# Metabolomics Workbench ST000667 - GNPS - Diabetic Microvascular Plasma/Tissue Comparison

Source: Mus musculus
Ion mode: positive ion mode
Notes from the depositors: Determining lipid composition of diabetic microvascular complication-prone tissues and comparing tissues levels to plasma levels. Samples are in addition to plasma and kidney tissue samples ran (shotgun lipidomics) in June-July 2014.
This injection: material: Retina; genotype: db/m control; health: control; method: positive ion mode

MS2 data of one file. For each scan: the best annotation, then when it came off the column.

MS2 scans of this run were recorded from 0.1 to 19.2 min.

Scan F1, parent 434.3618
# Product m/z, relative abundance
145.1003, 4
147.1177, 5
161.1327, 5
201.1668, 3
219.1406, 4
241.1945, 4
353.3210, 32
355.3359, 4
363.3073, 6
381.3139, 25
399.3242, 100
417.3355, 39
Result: Ion C27H48NO3+, likely [M+NH4]+ of C27H44O3; structure open. Estimated probability 0.92. It comes off at 198 s.
Peak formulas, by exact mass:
- 417.3355: C27H45O3+ (loss of NH3)
- 399.3242: C27H43O2+ (loss of H2O + NH3)
- 381.3139: C27H41O+ (loss of 2 H2O + NH3)
- 355.3359: C26H43+ (loss of CH5NO3)
- 353.3210: C26H41+ (loss of CH7NO3)
- 161.1327: C12H17+
- 147.1177: C11H15+

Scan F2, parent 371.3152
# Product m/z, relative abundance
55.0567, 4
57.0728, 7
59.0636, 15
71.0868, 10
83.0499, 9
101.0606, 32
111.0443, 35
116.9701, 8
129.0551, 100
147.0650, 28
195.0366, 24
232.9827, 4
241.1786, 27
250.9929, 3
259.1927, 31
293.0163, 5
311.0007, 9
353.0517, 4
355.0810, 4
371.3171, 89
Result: Ion C22H43O4+, likely [M+H]+ of C22H42O4; structure open. Estimated probability 0.99. It comes off at 212 s.
Peak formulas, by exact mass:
- 371.3171: C22H43O4+ (precursor)
- 147.0650: C6H11O4+
- 129.0551: C6H9O3+
- 111.0443: C6H7O2+
- 101.0606: C5H9O2+
- 83.0499: C5H7O+
Ranked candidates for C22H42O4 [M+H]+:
- Di(2-ethylhexyl) adipate, CCCCC(CC)COC(=O)CCCCC(=O)OCC(CC)CCCC 30%
- Dioctyl adipate, CCCCCCCCOC(=O)CCCCC(=O)OCCCCCCCC 5%
- something else 65%

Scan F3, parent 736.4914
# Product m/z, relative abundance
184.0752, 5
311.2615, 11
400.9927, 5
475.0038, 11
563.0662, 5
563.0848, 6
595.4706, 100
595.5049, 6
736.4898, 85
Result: Lipid: PE 36:6 (C41H70NO8P, [M+H]+). Only the total of carbons and double bonds is known. It comes off at 329 s.
Peak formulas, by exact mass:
- 736.4898: C41H71NO8P+ (precursor)
- 311.2615: C22H33N+•

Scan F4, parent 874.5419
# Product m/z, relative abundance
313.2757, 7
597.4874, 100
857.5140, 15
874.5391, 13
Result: Lipid: PI 36:5 (C45H77O13P, [M+NH4]+). It comes off at 301 s.
Peak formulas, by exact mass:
- 874.5391: C45H81NO13P+ (precursor)
- 313.2757: C19H37O3+

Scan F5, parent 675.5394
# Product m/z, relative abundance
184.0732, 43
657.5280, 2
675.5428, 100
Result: sphingomyelin; SM 32:1;O2; C37H75N2O6P; [M+H]+. It comes off at 309 s.
Peak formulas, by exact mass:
- 675.5428: C37H76N2O6P+ (precursor)
- 184.0732: C5H15NO4P+

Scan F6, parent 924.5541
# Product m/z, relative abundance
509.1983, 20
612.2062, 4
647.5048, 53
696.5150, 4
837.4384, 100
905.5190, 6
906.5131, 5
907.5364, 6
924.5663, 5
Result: phosphatidylinositol; PI 40:8; C49H79O13P; [M+NH4]+. It comes off at 299 s.
Peak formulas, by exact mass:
- 924.5663: C49H83NO13P+ (precursor)
- 907.5364: C49H80O13P+ (loss of NH3)

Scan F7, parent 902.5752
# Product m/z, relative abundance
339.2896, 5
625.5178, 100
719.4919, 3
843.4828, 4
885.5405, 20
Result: Fragments are those of a phosphatidylinositol. Mass fits PI 38:5, C47H81O13P, as [M+NH4]+. It comes off at 330 s.
Peak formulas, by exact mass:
- 339.2896: C21H39O3+

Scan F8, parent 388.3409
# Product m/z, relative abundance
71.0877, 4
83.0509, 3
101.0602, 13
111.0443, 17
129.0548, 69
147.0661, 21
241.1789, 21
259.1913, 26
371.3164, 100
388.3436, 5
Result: Ion formula C22H46NO4+; adduct and structure open. Estimated probability 1.00. It comes off at 212 s.
Peak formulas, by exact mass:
- 388.3436: C22H46NO4+ (precursor)
- 371.3164: C22H43O4+ (loss of NH3)
- 259.1913: C14H27O4+
- 147.0661: C6H11O4+
- 129.0548: C6H9O3+
- 111.0443: C6H7O2+
- 101.0602: C5H9O2+

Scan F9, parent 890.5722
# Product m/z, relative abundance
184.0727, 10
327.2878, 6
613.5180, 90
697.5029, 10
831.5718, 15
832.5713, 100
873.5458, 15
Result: Ion formula C46H85NO13P+; adduct and structure open. Estimated probability 0.98. It comes off at 345 s.
Peak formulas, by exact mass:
- 873.5458: C46H82O13P+ (loss of NH3)
- 832.5713: C44H83NO11P+ (loss of C2H2O2)
- 613.5180: C40H69O4+
- 184.0727: C5H15NO4P+

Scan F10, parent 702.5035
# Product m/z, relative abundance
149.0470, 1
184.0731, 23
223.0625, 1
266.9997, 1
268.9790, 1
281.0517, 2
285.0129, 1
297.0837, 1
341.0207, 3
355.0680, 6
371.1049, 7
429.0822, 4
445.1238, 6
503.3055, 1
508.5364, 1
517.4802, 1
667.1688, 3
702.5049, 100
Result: phosphatidylcholine; PC 30:2; C38H72NO8P; [M+H]+. It comes off at 309 s.
Peak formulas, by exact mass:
- 702.5049: C38H73NO8P+ (precursor)
- 184.0731: C5H15NO4P+

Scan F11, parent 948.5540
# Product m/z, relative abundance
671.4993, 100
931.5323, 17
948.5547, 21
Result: PI 42:10, C51H79O13P, [M+NH4]+; phosphatidylinositol by its class-specific fragments. It comes off at 294 s.
Peak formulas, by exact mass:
- 948.5547: C51H83NO13P+ (precursor)
- 931.5323: C51H80O13P+ (loss of NH3)

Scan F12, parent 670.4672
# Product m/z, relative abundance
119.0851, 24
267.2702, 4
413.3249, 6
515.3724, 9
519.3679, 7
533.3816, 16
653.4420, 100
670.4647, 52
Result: Best ion formula, uncertain: C40H64NO7+. Estimated probability 0.87. It comes off at 329 s.
Peak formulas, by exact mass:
- 670.4647: C40H64NO7+ (precursor)
- 653.4420: C40H61O7+ (loss of NH3)
- 533.3816: C32H53O6+
- 519.3679: C31H51O6+
- 515.3724: C32H51O5+
- 413.3249: C24H45O5+
- 119.0851: C9H11+

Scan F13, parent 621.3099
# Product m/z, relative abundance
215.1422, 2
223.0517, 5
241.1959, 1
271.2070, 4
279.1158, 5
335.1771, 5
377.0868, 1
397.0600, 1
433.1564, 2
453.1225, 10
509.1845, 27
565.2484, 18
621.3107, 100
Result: Ion C33H51O7P2+, likely [M+H]+ of C33H50O7P2; structure open. Estimated probability 0.93. It comes off at 288 s.
Peak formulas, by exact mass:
- 621.3107: C33H51O7P2+ (precursor)
- 565.2484: C29H43O7P2+ (loss of C4H8)
- 509.1845: C25H35O7P2+
- 453.1225: C21H27O7P2+
- 433.1564: C19H31O7P2+
- 397.0600: C17H19O7P2+
- 335.1771: C19H28O3P+
- 271.2070: C19H27O+
- 241.1959: C18H25+
- 223.0517: C11H12O3P+
- 215.1422: C15H19O+
Ranked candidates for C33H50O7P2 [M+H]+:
- CC(C)(C)c1ccc(OP2OCC3(CO2)COP(=O)(Oc2ccc(C(C)(C)C)cc2C(C)(C)C)OC3)c(C(C)(C)C)c1 30%
- CC(C)(C)c1ccc(OP2(=O)OCC3(CO2)COP(=O)(c2ccc(C(C)(C)C)cc2C(C)(C)C)OC3)c(C(C)(C)C)c1 (in silico) 4%
- something else 66%

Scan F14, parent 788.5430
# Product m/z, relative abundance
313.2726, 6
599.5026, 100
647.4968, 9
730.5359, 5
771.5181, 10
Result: Level 3: PG 36:4 | C42H75O10P | [M+NH4]+. It comes off at 334 s.
Peak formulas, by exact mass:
- 771.5181: C42H76O10P+ (loss of NH3)
- 730.5359: C40H77NO8P+ (loss of C2H2O2)
- 599.5026: C39H67O4+
- 313.2726: C19H37O3+

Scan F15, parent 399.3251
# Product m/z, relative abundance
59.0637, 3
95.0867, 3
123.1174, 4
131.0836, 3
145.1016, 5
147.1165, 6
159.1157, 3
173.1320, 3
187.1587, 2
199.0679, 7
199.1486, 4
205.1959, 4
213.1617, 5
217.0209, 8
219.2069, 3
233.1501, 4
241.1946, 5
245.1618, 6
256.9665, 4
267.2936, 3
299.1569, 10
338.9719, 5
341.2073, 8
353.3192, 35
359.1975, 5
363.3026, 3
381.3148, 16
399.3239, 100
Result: Ion formula C27H43O2+; adduct and structure open. Class: Steroids and steroid derivatives. Estimated probability 0.99. It comes off at 198 s.
Peak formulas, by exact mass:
- 399.3239: C27H43O2+ (precursor)
- 381.3148: C27H41O+ (loss of H2O)
- 353.3192: C26H41+ (loss of CH2O2)
- 241.1946: C18H25+
- 205.1959: C15H25+
- 199.1486: C15H19+
- 173.1320: C13H17+
- 147.1165: C11H15+
- 145.1016: C11H13+
- 123.1174: C9H15+
Ranked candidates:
- Calcitriol, C=C1C(=CC=C2CCCC3(C)C2CCC3C(C)CCCC(C)(C)O)CC(O)CC1O as [M+H-H2O]+ 35%
- Secalciferol, C=C1CCC(O)CC1=CC=C1CCCC2(C)C1CCC2C(C)CCC(O)C(C)(C)O as [M+H-H2O]+ 25%
- Tacalcitol, C=C1C(=CC=C2CCCC3(C)C2CCC3C(C)CCC(O)C(C)C)CC(O)CC1O as [M+H-H2O]+ 9%
- C=C1CCC(O)CC1=CC=C1CCCC2(C)C1CCC2C(C)CCCC1(C)CO1 as [M+H]+ 5%
- something else 26%

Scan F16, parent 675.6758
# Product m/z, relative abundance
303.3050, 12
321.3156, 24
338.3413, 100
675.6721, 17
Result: Ion formula C44H87N2O2+; adduct and structure open. Estimated probability 0.98. It comes off at 273 s.
Peak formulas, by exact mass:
- 675.6721: C44H87N2O2+ (precursor)
- 338.3413: C22H44NO+
- 321.3156: C22H41O+
- 303.3050: C22H39+

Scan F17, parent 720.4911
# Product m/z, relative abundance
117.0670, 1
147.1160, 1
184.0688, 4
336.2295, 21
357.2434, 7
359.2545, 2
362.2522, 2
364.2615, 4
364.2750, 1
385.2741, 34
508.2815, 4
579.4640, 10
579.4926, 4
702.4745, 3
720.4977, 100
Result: Ion formula C41H71NO7P+; adduct and structure open. Estimated probability 0.99. It comes off at 358 s.
Peak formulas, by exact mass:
- 720.4977: C41H71NO7P+ (precursor)
- 579.4926: C36H68O3P+
- 508.2815: C27H43NO6P+
- 385.2741: C25H37O3+
- 364.2615: C18H39NO4P+
- 357.2434: C23H33O3+
- 336.2295: C16H35NO4P+

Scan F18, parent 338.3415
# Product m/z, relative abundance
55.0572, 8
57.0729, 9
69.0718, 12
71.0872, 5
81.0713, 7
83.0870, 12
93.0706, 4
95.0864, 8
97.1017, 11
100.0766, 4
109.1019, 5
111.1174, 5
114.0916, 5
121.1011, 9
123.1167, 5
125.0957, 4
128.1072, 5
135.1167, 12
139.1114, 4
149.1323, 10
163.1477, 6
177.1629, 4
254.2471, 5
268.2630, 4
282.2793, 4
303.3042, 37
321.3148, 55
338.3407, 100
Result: Ion formula C22H44NO+; adduct and structure open. Estimated probability 1.00. It comes off at 272 s.
Peak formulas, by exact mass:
- 338.3407: C22H44NO+ (precursor)
- 321.3148: C22H41O+ (loss of NH3)
- 303.3042: C22H39+ (loss of H2O + NH3)
- 282.2793: C18H36NO+ (loss of C4H8)
- 268.2630: C17H34NO+ (loss of C5H10)
- 254.2471: C16H32NO+ (loss of C6H12)
- 163.1477: C12H19+
- 149.1323: C11H17+
- 139.1114: C9H15O+
- 135.1167: C10H15+
- 128.1072: C7H14NO+
- 125.0957: C8H13O+
- 123.1167: C9H15+
- 121.1011: C9H13+
- 114.0916: C6H12NO+
- 111.1174: C8H15+
- 109.1019: C8H13+
- 100.0766: C5H10NO+
- 97.1017: C7H13+
- 95.0864: C7H11+
- 93.0706: C7H9+

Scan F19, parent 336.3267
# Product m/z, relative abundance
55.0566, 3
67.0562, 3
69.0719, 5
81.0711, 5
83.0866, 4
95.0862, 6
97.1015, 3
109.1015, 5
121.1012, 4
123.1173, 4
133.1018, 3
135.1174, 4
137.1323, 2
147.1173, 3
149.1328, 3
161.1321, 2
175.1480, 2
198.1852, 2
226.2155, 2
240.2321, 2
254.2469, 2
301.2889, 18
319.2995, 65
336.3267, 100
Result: Ion formula C22H42NO+; adduct and structure open. Estimated probability 0.99. It comes off at 234 s.
Peak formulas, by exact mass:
- 336.3267: C22H42NO+ (precursor)
- 319.2995: C22H39O+ (loss of NH3)
- 301.2889: C22H37+ (loss of H2O + NH3)
- 149.1328: C11H17+
- 147.1173: C11H15+
- 135.1174: C10H15+
- 133.1018: C10H13+
- 123.1173: C9H15+
- 121.1012: C9H13+
- 109.1015: C8H13+
- 97.1015: C7H13+
- 95.0862: C7H11+

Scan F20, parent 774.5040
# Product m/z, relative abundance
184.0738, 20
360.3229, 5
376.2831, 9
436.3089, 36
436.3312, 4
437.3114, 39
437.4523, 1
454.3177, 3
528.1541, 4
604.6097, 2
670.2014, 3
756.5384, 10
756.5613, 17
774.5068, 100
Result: Fragments are those of a phosphatidylcholine. Mass fits PC 36:8, C44H72NO8P, as [M+H]+. It comes off at 276 s.
Peak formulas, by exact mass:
- 774.5068: C44H73NO8P+ (precursor)
- 436.3089: C26H45O3P+•
- 184.0738: C5H15NO4P+
